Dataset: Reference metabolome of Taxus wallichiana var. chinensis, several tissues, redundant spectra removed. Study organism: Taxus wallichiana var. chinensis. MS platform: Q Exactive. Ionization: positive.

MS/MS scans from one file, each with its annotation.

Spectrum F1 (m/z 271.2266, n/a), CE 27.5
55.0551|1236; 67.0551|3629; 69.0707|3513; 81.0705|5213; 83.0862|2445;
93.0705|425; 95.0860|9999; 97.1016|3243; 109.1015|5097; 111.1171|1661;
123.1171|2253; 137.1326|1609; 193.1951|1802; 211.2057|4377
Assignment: C16H31O3+; most likely C16H30O3 as [M+H]+. No structure assigned. Likely class: Fatty Acyls. Estimated probability 0.91.
Peak formulas, by exact mass: 55.0551 C4H7+ | 67.0551 C5H7+ | 69.0707 C5H9+ | 81.0705 C6H9+ | 83.0862 C6H11+ | 93.0705 C7H9+ | 95.0860 C7H11+ | 97.1016 C7H13+ | 109.1015 C8H13+ | 111.1171 C8H15+ | 123.1171 C9H15+ | 137.1326 C10H17+ | 193.1951 C14H25+ (C2H6O3 lost) | 211.2057 C14H27O+ (C2H4O2 lost)

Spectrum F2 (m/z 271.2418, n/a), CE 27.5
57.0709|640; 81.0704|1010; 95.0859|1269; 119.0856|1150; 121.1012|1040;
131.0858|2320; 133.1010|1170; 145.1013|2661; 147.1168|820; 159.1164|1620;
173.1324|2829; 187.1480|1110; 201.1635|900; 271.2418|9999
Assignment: Ion formula C20H31+; adduct and structure open. Estimated probability 1.00.
Peak formulas, by exact mass: 81.0704 C6H9+ | 95.0859 C7H11+ | 119.0856 C9H11+ | 121.1012 C9H13+ | 131.0858 C10H11+ | 133.1010 C10H13+ | 145.1013 C11H13+ | 147.1168 C11H15+ | 159.1164 C12H15+ | 173.1324 C13H17+ (C7H14 lost) | 187.1480 C14H19+ (C6H12 lost) | 201.1635 C15H21+ (C5H10 lost) | 271.2418 precursor

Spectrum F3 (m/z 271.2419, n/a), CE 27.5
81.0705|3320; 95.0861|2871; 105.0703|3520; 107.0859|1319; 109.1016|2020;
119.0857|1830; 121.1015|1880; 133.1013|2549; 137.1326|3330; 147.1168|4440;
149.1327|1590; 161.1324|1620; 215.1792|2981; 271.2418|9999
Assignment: Ion formula C20H31+; adduct and structure open. Estimated probability 1.00.
Peak formulas, by exact mass: 81.0705 C6H9+ | 95.0861 C7H11+ | 105.0703 C8H9+ | 107.0859 C8H11+ | 109.1016 C8H13+ | 119.0857 C9H11+ | 121.1015 C9H13+ | 133.1013 C10H13+ | 137.1326 C10H17+ | 147.1168 C11H15+ | 149.1327 C11H17+ | 161.1324 C12H17+ | 215.1792 C16H23+ (C4H8 lost) | 271.2418 precursor

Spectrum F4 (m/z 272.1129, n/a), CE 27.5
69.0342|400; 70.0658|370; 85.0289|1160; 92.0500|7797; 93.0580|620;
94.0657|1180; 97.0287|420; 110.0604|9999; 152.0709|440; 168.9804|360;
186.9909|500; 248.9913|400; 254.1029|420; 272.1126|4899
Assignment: C12H18NO6+; most likely C12H17NO6 as [M+H]+. No structure assigned. Estimated probability 0.98.
Peak formulas, by exact mass: 69.0342 C4H5O+ | 85.0289 C4H5O2+ | 92.0500 C6H6N+ | 94.0657 C6H8N+ | 97.0287 C5H5O2+ | 110.0604 C6H8NO+ | 152.0709 C8H10NO2+ | 254.1029 C12H16NO5+ (H2O lost) | 272.1126 precursor

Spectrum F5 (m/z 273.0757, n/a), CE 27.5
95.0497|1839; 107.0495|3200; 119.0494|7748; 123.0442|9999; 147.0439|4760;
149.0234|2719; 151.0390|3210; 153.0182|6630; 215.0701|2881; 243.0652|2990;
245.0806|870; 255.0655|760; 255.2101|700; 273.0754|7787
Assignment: C15H13O5+; most likely C15H12O5 as [M+H]+. No structure assigned. Estimated probability 0.77.
Peak formulas, by exact mass: 95.0497 C6H7O+ | 107.0495 C7H7O+ | 119.0494 C8H7O+ | 123.0442 C7H7O2+ | 147.0439 C9H7O2+ | 149.0234 C8H5O3+ | 151.0390 C8H7O3+ | 153.0182 C7H5O4+ | 215.0701 C13H11O3+ (C2H2O2 lost) | 243.0652 C14H11O4+ (CH2O lost) | 245.0806 C14H13O4+ (CO lost) | 255.0655 C15H11O4+ (H2O lost) | 273.0754 precursor
Ranked candidates for C15H12O5 [M+H]+: 0.36 BIDD:ER0071, O=C1c2c(O)cc(O)cc2OCC1c1ccc(O)cc1 | 0.64 something else

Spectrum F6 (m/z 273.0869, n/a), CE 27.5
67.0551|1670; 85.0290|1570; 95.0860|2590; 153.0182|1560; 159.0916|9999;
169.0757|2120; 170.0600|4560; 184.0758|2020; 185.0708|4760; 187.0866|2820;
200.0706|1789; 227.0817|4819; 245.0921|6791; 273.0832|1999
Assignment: Ion formula C14H13N2O4+; adduct and structure open. Estimated probability 0.96.
Peak formulas, by exact mass: 67.0551 C5H7+ | 85.0290 C4H5O2+ | 153.0182 C7H5O4+ | 159.0916 C10H11N2+ | 169.0757 C11H9N2+ | 170.0600 C11H8NO+ | 184.0758 C12H10NO+ (C2H3NO3 lost) | 185.0708 C11H9N2O+ (C3H4O3 lost) | 187.0866 C11H11N2O+ (C3H2O3 lost) | 200.0706 C12H10NO2+ (C2H3NO2 lost) | 227.0817 C13H11N2O2+ (CH2O2 lost) | 245.0921 C13H13N2O3+ (CO lost)

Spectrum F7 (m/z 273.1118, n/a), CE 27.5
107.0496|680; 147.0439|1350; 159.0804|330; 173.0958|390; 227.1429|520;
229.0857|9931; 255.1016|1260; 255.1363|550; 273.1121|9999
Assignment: Ion formula C16H17O4+; adduct and structure open. Estimated probability 0.97.
Peak formulas, by exact mass: 107.0496 C7H7O+ | 147.0439 C9H7O2+ | 229.0857 C14H13O3+ (C2H4O lost) | 255.1016 C16H15O3+ (H2O lost) | 273.1121 precursor

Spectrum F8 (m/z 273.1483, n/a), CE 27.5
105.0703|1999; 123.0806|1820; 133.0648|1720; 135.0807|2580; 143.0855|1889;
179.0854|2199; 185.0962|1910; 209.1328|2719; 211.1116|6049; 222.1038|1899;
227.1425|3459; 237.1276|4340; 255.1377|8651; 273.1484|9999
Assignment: Ion formula C17H21O3+; adduct and structure open. Estimated probability 0.99.
Peak formulas, by exact mass: 105.0703 C8H9+ | 123.0806 C8H11O+ | 133.0648 C9H9O+ | 135.0807 C9H11O+ | 143.0855 C11H11+ | 179.0854 C14H11+ (C3H10O3 lost) | 185.0962 C13H13O+ (C4H8O2 lost) | 209.1328 C16H17+ (CH2O2 + H2O lost) | 211.1116 C15H15O+ (C2H6O2 lost) | 222.1038 C16H14O+• | 227.1425 C16H19O+ (CH2O2 lost) | 237.1276 C17H17O+ (2 H2O lost) | 255.1377 C17H19O2+ (H2O lost) | 273.1484 precursor

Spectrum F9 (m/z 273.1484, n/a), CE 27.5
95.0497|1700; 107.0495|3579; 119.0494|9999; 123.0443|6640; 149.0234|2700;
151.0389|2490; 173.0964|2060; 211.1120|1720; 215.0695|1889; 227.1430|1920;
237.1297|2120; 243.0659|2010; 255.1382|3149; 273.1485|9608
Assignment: Ion formula C17H21O3+; adduct and structure open. Estimated probability 1.00.
Peak formulas, by exact mass: 95.0497 C6H7O+ | 107.0495 C7H7O+ | 119.0494 C8H7O+ | 123.0443 C7H7O2+ | 149.0234 C8H5O3+ | 151.0389 C8H7O3+ | 173.0964 C12H13O+ | 211.1120 C15H15O+ (C2H6O2 lost) | 215.0695 C13H11O3+ (C4H10 lost) | 227.1430 C16H19O+ (CH2O2 lost) | 255.1382 C17H19O2+ (H2O lost) | 273.1485 precursor

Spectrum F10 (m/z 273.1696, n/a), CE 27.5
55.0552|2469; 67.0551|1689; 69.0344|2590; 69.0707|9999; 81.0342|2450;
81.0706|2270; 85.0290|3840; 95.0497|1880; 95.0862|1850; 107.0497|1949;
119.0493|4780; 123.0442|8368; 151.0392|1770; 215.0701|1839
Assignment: Ion formula C14H25O5+; adduct and structure open. Estimated probability 0.97.
Peak formulas, by exact mass: 55.0552 C4H7+ | 67.0551 C5H7+ | 69.0344 C4H5O+ | 69.0707 C5H9+ | 81.0342 C5H5O+ | 81.0706 C6H9+ | 85.0290 C4H5O2+ | 95.0497 C6H7O+ | 95.0862 C7H11+ | 107.0497 C7H7O+ | 119.0493 C8H7O+ | 123.0442 C7H7O2+

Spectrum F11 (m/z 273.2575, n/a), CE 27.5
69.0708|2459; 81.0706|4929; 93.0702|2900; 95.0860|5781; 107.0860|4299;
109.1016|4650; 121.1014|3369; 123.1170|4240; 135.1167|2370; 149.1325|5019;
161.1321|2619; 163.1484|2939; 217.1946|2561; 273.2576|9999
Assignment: Ion formula C20H33+; adduct and structure open. Estimated probability 1.00.
Peak formulas, by exact mass: 69.0708 C5H9+ | 81.0706 C6H9+ | 93.0702 C7H9+ | 95.0860 C7H11+ | 107.0860 C8H11+ | 109.1016 C8H13+ | 121.1014 C9H13+ | 123.1170 C9H15+ | 135.1167 C10H15+ | 149.1325 C11H17+ | 161.1321 C12H17+ | 163.1484 C12H19+ | 217.1946 C16H25+ (C4H8 lost) | 273.2576 precursor

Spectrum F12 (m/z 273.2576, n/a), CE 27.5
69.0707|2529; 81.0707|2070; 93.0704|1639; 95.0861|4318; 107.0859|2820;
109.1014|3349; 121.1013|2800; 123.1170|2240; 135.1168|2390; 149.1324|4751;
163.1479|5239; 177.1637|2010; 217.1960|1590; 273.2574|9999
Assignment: Ion formula C20H33+; adduct and structure open. Estimated probability 1.00.
Peak formulas, by exact mass: 69.0707 C5H9+ | 81.0707 C6H9+ | 93.0704 C7H9+ | 95.0861 C7H11+ | 107.0859 C8H11+ | 109.1014 C8H13+ | 121.1013 C9H13+ | 123.1170 C9H15+ | 135.1168 C10H15+ | 149.1324 C11H17+ | 163.1479 C12H19+ | 177.1637 C13H21+ (C7H12 lost) | 217.1960 C16H25+ (C4H8 lost) | 273.2574 precursor

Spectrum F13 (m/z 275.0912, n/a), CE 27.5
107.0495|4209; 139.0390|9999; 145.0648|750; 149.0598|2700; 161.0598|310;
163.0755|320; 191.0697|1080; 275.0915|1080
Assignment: Afzelechin, C15H14O5, [M+H]+, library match (level 2). SMILES Oc1ccc(C2Oc3cc(O)cc(O)c3CC2O)cc1. Compound class: Phenylpropanoids and polyketides > Flavonoids.
Peak formulas, by exact mass: 107.0495 C7H7O+ hydroxybenzyl | 139.0390 C7H7O3+ | 145.0648 C10H9O+ | 149.0598 C9H9O2+ | 161.0598 C10H9O2+ | 163.0755 C10H11O2+ | 191.0697 C11H11O3+ (C4H4O2 lost) | 275.0915 precursor

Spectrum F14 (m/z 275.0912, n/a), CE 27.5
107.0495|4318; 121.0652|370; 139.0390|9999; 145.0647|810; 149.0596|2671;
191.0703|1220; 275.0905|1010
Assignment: Afzelechin, C15H14O5, [M+H]+, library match (level 2). SMILES Oc1ccc(C2Oc3cc(O)cc(O)c3CC2O)cc1. Class: Phenylpropanoids and polyketides / Flavonoids.
Peak formulas, by exact mass: 107.0495 C7H7O+ hydroxybenzyl | 121.0652 C8H9O+ | 139.0390 C7H7O3+ | 145.0647 C10H9O+ | 149.0596 C9H9O2+ | 191.0703 C11H11O3+ (C4H4O2 lost) | 275.0905 precursor

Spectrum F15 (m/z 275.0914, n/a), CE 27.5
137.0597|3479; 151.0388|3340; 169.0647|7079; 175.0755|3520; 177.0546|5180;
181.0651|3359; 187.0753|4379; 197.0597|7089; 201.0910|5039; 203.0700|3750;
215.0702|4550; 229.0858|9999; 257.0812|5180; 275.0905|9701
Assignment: Ion formula C15H15O5+; adduct and structure open. Estimated probability 0.99.
Peak formulas, by exact mass: 137.0597 C8H9O2+ | 151.0388 C8H7O3+ | 169.0647 C12H9O+ | 175.0755 C11H11O2+ | 177.0546 C10H9O3+ (C5H6O2 lost) | 181.0651 C13H9O+ (C2H6O4 lost) | 187.0753 C12H11O2+ (C3H4O3 lost) | 197.0597 C13H9O2+ (C2H6O3 lost) | 201.0910 C13H13O2+ (C2H2O3 lost) | 203.0700 C12H11O3+ (C3H4O2 lost) | 215.0702 C13H11O3+ (C2H4O2 lost) | 229.0858 C14H13O3+ (CH2O2 lost) | 257.0812 C15H13O4+ (H2O lost) | 275.0905 precursor

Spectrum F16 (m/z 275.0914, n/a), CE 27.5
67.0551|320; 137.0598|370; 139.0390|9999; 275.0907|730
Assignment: C15H15O5+; most likely C15H14O5 as [M+H]+. No structure assigned. Estimated probability 0.97.
Peak formulas, by exact mass: 139.0390 C7H7O3+ | 275.0907 precursor

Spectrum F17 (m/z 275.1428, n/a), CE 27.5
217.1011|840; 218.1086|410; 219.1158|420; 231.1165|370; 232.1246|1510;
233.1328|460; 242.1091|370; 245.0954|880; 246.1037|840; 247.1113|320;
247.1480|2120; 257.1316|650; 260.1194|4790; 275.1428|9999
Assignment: Ion formula C20H19O+; adduct and structure open. Estimated probability 0.99.
Peak formulas, by exact mass: 217.1011 C17H13+ (C3H6O lost) | 231.1165 C18H15+ (C2H4O lost) | 232.1246 C18H16+• | 233.1328 C18H17+ (C2H2O lost) | 245.0954 C18H13O+ (C2H6 lost) | 246.1037 C18H14O+• | 247.1113 C18H15O+ (C2H4 lost) | 247.1480 C19H19+ (CO lost) | 260.1194 C19H16O+• | 275.1428 precursor

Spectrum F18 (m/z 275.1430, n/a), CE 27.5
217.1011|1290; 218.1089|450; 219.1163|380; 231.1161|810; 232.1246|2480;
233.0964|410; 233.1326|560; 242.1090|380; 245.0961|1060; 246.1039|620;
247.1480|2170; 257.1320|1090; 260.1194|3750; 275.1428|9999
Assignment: Ion formula C20H19O+; adduct and structure open. Estimated probability 0.99.
Peak formulas, by exact mass: 217.1011 C17H13+ (C3H6O lost) | 218.1089 C17H14+• | 219.1163 C17H15+ (C3H4O lost) | 231.1161 C18H15+ (C2H4O lost) | 232.1246 C18H16+• | 233.0964 C17H13O+ (C3H6 lost) | 233.1326 C18H17+ (C2H2O lost) | 242.1090 C19H14+• | 245.0961 C18H13O+ (C2H6 lost) | 246.1039 C18H14O+• | 247.1480 C19H19+ (CO lost) | 257.1320 C20H17+ (H2O lost) | 260.1194 C19H16O+• | 275.1428 precursor

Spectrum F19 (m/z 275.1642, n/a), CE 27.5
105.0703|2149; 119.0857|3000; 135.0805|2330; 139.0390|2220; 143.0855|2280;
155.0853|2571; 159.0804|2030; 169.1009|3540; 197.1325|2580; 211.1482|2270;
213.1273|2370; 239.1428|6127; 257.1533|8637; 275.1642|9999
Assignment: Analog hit: Damsin | C=C1C(=O)OC2C1CCC(C)C1CCC(=O)C12C | [M+H]+ | delta +26.0157 | +C2H2. 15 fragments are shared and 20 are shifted. Likely C17H22O3, observed as [M+H]+. Treat the relationship as a lead only.
Peak formulas, by exact mass: 105.0703 C8H9+ | 119.0857 C9H11+ | 135.0805 C9H11O+ | 143.0855 C11H11+ | 155.0853 C12H11+ | 159.0804 C11H11O+ | 169.1009 C13H13+ | 197.1325 C15H17+ (C2H6O3 lost) | 211.1482 C16H19+ (CH2O2 + H2O lost) | 213.1273 C15H17O+ (C2H6O2 lost) | 239.1428 C17H19O+ (2 H2O lost) | 257.1533 C17H21O2+ (H2O lost) | 275.1642 precursor

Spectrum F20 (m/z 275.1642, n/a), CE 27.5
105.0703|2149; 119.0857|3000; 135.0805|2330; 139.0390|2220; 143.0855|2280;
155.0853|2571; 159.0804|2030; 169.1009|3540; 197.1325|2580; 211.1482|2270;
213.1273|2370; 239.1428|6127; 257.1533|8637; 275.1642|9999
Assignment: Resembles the [M+H]+ spectrum of Damsin (C=C1C(=O)OC2C1CCC(C)C1CCC(=O)C12C, m/z 249.1485); the precursor differs by +C2H2. (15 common, 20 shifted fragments) Ion C17H23O3+, neutral C17H22O3. The formula is firmer than the structure.
Peak formulas, by exact mass: 105.0703 C8H9+ | 119.0857 C9H11+ | 135.0805 C9H11O+ | 143.0855 C11H11+ | 155.0853 C12H11+ | 159.0804 C11H11O+ | 169.1009 C13H13+ | 197.1325 C15H17+ (C2H6O3 lost) | 211.1482 C16H19+ (CH2O2 + H2O lost) | 213.1273 C15H17O+ (C2H6O2 lost) | 239.1428 C17H19O+ (2 H2O lost) | 257.1533 C17H21O2+ (H2O lost) | 275.1642 precursor

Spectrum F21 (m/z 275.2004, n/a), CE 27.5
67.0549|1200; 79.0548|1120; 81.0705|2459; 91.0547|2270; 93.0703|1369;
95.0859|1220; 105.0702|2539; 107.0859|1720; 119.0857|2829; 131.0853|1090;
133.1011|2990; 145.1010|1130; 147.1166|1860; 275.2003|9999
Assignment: Ion formula C18H27O2+; adduct and structure open. Likely class: Fatty Acyls. Estimated probability 1.00.
Peak formulas, by exact mass: 67.0549 C5H7+ | 79.0548 C6H7+ | 81.0705 C6H9+ | 91.0547 C7H7+ | 93.0703 C7H9+ | 95.0859 C7H11+ | 105.0702 C8H9+ | 107.0859 C8H11+ | 119.0857 C9H11+ | 131.0853 C10H11+ | 133.1011 C10H13+ | 145.1010 C11H13+ | 147.1166 C11H15+ | 275.2003 precursor

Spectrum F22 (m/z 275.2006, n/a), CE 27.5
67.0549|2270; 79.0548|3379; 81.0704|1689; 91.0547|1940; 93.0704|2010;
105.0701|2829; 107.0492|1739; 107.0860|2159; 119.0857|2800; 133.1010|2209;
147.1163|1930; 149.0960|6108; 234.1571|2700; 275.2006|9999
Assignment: Ion formula C18H27O2+; adduct and structure open. Likely class: Fatty Acyls. Estimated probability 1.00.
Peak formulas, by exact mass: 67.0549 C5H7+ | 79.0548 C6H7+ | 81.0704 C6H9+ | 91.0547 C7H7+ | 93.0704 C7H9+ | 105.0701 C8H9+ | 107.0492 C7H7O+ | 107.0860 C8H11+ | 119.0857 C9H11+ | 133.1010 C10H13+ | 147.1163 C11H15+ | 149.0960 C10H13O+ | 275.2006 precursor

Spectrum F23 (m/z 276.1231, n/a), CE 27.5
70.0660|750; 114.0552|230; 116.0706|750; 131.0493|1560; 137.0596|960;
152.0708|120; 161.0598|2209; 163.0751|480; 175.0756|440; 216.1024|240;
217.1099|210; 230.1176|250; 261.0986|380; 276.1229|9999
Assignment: C15H18NO4+; most likely C15H17NO4 as [M+H]+. No structure assigned. Estimated probability 0.83.
Peak formulas, by exact mass: 70.0660 C4H8N+ | 114.0552 C5H8NO2+ | 116.0706 C5H10NO2+ | 131.0493 C9H7O+ | 137.0596 C8H9O2+ | 152.0708 C8H10NO2+ | 161.0598 C10H9O2+ | 163.0751 C10H11O2+ | 175.0756 C11H11O2+ | 216.1024 C13H14NO2+ (C2H4O2 lost) | 230.1176 C14H16NO2+ (CH2O2 lost) | 276.1229 precursor
Ranked candidates for C15H17NO4 [M+H]+: 0.51 COc1cc(C=CC=[N+]2CCCC2C(=O)[O-])ccc1O | 0.49 something else

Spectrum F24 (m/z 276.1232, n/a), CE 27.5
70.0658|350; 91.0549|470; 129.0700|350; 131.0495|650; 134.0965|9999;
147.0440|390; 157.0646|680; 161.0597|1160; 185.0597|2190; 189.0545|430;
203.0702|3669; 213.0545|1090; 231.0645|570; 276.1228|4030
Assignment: Ion formula C15H18NO4+; adduct and structure open. Estimated probability 0.98.
Peak formulas, by exact mass: 91.0549 C7H7+ | 131.0495 C9H7O+ | 134.0965 C9H12N+ | 157.0646 C11H9O+ | 161.0597 C10H9O2+ | 185.0597 C12H9O2+ (C3H9NO2 lost) | 189.0545 C11H9O3+ (C4H9NO lost) | 203.0702 C12H11O3+ (C3H7NO lost) | 213.0545 C13H9O3+ (C2H9NO lost) | 231.0645 C13H11O4+ (C2H7N lost) | 276.1228 precursor

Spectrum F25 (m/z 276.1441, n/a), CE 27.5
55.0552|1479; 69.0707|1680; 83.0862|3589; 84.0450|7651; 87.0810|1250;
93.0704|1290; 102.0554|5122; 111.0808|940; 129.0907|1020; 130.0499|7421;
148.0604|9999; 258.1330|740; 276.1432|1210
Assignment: C12H22NO6+; most likely C12H21NO6 as [M+H]+. No structure assigned. Likely class: Carboxylic acids and derivatives. Estimated probability 0.99.
Peak formulas, by exact mass: 55.0552 C4H7+ | 69.0707 C5H9+ | 83.0862 C6H11+ | 84.0450 C4H6NO+ | 87.0810 C5H11O+ | 93.0704 C7H9+ | 102.0554 C4H8NO2+ | 111.0808 C7H11O+ | 129.0907 C7H13O2+ | 130.0499 C5H8NO3+ | 148.0604 C5H10NO4+ | 258.1330 C12H20NO5+ (H2O lost) | 276.1432 precursor
Ranked candidates for C12H21NO6 [M+H]+: 0.12 2-(3-hydroxyheptanoylamino)pentanedioic acid, CCCCC(O)CC(=O)NC(CCC(=O)O)C(=O)O (in silico) | 0.06 CC(C)CC(O)CC(=O)NC(CCC(=O)O)C(=O)O (in silico) | 0.06 O=C(O)CCC(NC(=O)CCCCCCO)C(=O)O (in silico) | 0.76 something else

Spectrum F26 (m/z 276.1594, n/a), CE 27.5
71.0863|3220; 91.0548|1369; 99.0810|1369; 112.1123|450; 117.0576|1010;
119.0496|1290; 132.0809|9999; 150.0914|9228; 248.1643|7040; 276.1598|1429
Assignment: Ion formula C16H22NO3+; adduct and structure open. Likely class: Carboxylic acids and derivatives. Estimated probability 0.96.
Peak formulas, by exact mass: 71.0863 C5H11+ | 91.0548 C7H7+ | 99.0810 C6H11O+ | 112.1123 C7H14N+ | 117.0576 C8H7N+• | 119.0496 C8H7O+ | 132.0809 C9H10N+ | 150.0914 C9H12NO+ | 248.1643 C15H22NO2+ (CO lost) | 276.1598 precursor

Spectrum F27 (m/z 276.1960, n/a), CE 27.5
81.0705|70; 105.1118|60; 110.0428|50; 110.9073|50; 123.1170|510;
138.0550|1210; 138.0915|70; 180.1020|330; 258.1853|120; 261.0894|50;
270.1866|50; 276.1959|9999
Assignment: C17H26NO2+; most likely C17H25NO2 as [M+H]+. No structure assigned. Estimated probability 0.92.
Peak formulas, by exact mass: 81.0705 C6H9+ | 123.1170 C9H15+ | 138.0550 C7H8NO2+ | 138.0915 C8H12NO+ | 180.1020 C10H14NO2+ (C7H12 lost) | 258.1853 C17H24NO+ (H2O lost) | 276.1959 precursor
Ranked candidates for C17H25NO2 [M+H]+: 0.16 CCC1C2c3c(cc[nH]c3=O)OC1(C)CC(C)CC2C | 0.07 Menthyl anthranilate, CC1CCC(C(C)C)C(OC(=O)c2ccccc2N)C1 | 0.04 Citronellyl anthranilate, CC(C)=CCCC(C)CCOC(=O)c1ccccc1N | 0.73 something else

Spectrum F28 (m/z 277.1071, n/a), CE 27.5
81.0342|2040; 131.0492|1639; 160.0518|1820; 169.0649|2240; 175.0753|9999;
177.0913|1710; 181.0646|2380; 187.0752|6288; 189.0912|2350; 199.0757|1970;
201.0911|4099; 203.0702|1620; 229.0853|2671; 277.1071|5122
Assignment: Ion formula C15H17O5+; adduct and structure open. Estimated probability 0.99.
Peak formulas, by exact mass: 81.0342 C5H5O+ | 131.0492 C9H7O+ | 160.0518 C10H8O2+• | 169.0649 C12H9O+ | 175.0753 C11H11O2+ | 177.0913 C11H13O2+ | 181.0646 C13H9O+ (C2H8O4 lost) | 187.0752 C12H11O2+ (C3H6O3 lost) | 189.0912 C12H13O2+ (C3H4O3 lost) | 199.0757 C13H11O2+ (C2H6O3 lost) | 201.0911 C13H13O2+ (C2H4O3 lost) | 203.0702 C12H11O3+ (C3H6O2 lost) | 229.0853 C14H13O3+ (CH4O2 lost) | 277.1071 precursor
Ranked candidates for C15H16O5 [M+H]+: 0.19 COc1cc(C2CC3OC2(CO)C=CC3=O)ccc1O | 0.06 COc1cc2c(cc1O)C(c1ccc(CO)o1)OCC2 | 0.75 something else

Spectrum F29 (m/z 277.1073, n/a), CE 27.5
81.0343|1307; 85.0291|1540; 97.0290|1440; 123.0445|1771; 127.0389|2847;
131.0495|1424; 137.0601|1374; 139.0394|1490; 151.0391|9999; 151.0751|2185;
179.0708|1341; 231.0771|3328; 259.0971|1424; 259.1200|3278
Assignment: Ion formula C15H17O5+; adduct and structure open. Estimated probability 0.99.
Peak formulas, by exact mass: 81.0343 C5H5O+ | 85.0291 C4H5O2+ | 97.0290 C5H5O2+ | 123.0445 C7H7O2+ | 127.0389 C6H7O3+ | 131.0495 C9H7O+ | 137.0601 C8H9O2+ | 139.0394 C7H7O3+ | 151.0391 C8H7O3+ | 151.0751 C9H11O2+ | 179.0708 C10H11O3+ (C5H6O2 lost) | 259.0971 C15H15O4+ (H2O lost)

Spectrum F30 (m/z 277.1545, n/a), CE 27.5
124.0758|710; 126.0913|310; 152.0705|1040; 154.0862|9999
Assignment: C15H21N2O3+; most likely C15H20N2O3 as [M+H]+. No structure assigned. Estimated probability 0.73.
Peak formulas, by exact mass: 124.0758 C7H10NO+ | 152.0705 C8H10NO2+ | 154.0862 C8H12NO2+

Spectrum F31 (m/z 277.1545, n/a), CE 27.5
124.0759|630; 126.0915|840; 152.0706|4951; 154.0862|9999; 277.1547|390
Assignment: C15H21N2O3+; most likely C15H20N2O3 as [M+H]+. No structure assigned. Estimated probability 0.73.
Peak formulas, by exact mass: 124.0759 C7H10NO+ | 126.0915 C7H12NO+ | 152.0706 C8H10NO2+ | 154.0862 C8H12NO2+ | 277.1547 precursor

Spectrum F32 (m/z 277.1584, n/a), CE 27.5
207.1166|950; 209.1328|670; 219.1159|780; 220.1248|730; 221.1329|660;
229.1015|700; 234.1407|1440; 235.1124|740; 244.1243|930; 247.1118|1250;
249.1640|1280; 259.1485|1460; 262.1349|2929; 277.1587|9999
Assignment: Ion formula C20H21O+; adduct and structure open. Estimated probability 0.99.
Peak formulas, by exact mass: 207.1166 C16H15+ (C4H6O lost) | 209.1328 C16H17+ (C4H4O lost) | 220.1248 C17H16+• | 221.1329 C17H17+ (C3H4O lost) | 229.1015 C18H13+ (C2H8O lost) | 234.1407 C18H18+• | 235.1124 C17H15O+ (C3H6 lost) | 244.1243 C19H16+• | 247.1118 C18H15O+ (C2H6 lost) | 249.1640 C19H21+ (CO lost) | 259.1485 C20H19+ (H2O lost) | 262.1349 C19H18O+• | 277.1587 precursor

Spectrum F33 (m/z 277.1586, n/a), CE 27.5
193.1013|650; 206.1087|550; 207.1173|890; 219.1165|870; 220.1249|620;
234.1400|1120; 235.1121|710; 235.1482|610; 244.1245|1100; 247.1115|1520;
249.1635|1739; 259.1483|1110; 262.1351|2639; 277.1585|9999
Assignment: Ion formula C20H21O+; adduct and structure open. Estimated probability 0.99.
Peak formulas, by exact mass: 193.1013 C15H13+ (C5H8O lost) | 206.1087 C16H14+• | 207.1173 C16H15+ (C4H6O lost) | 219.1165 C17H15+ (C3H6O lost) | 220.1249 C17H16+• | 234.1400 C18H18+• | 235.1121 C17H15O+ (C3H6 lost) | 235.1482 C18H19+ (C2H2O lost) | 244.1245 C19H16+• | 247.1115 C18H15O+ (C2H6 lost) | 249.1635 C19H21+ (CO lost) | 259.1483 C20H19+ (H2O lost) | 262.1351 C19H18O+• | 277.1585 precursor
